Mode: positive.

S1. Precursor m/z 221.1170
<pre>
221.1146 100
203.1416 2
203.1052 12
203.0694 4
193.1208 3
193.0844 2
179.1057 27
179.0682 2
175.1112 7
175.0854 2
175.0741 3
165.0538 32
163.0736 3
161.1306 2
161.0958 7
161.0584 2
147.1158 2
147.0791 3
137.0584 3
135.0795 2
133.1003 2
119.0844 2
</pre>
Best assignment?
Composition C13H17O3+; not identified further. RT 0.8 min.

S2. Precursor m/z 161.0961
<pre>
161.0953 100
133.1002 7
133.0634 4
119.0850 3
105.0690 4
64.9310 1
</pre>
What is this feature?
Composition C11H13O+; not identified further. May be an in-source fragment. RT 0.4 min.

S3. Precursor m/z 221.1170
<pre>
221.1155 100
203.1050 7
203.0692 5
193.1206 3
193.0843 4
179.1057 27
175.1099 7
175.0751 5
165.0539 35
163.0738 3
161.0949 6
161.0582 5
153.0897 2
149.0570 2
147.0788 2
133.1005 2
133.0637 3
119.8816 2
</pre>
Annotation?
Composition C13H17O3+; not identified further. RT 0.5 min.

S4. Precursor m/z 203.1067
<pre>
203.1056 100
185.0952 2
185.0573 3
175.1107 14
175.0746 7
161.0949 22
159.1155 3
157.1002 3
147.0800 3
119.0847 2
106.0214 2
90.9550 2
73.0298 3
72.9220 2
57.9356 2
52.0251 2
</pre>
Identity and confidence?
Composition C13H15O2+; not identified further. RT 0.1 min.

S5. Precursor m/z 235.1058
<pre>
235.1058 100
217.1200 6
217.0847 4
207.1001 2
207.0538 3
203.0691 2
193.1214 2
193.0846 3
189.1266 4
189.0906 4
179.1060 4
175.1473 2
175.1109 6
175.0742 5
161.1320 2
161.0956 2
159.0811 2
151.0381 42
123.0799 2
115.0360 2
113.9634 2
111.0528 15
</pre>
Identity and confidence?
Unknown. RT 1.2 min.

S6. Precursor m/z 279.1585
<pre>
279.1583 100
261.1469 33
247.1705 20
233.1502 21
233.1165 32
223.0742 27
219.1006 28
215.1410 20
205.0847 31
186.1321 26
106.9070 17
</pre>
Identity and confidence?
Composition C16H23O4+; not identified further. RT 1.2 min.

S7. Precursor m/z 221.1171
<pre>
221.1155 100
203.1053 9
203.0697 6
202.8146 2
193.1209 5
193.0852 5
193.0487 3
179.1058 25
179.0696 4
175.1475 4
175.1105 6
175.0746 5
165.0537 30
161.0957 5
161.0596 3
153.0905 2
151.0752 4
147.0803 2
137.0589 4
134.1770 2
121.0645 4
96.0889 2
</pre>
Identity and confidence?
Composition C13H17O3+; not identified further. RT 0.5 min.

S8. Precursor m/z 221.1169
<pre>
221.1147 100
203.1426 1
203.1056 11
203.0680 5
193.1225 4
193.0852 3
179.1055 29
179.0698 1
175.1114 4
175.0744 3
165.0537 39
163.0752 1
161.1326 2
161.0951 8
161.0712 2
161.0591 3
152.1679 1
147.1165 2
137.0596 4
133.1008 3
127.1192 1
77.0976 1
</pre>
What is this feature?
Composition C13H17O3+; not identified further. RT 1.1 min.

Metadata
Source given for the study: environmental samples
Mass spectrometer: LTQ Orbitrap Elite
This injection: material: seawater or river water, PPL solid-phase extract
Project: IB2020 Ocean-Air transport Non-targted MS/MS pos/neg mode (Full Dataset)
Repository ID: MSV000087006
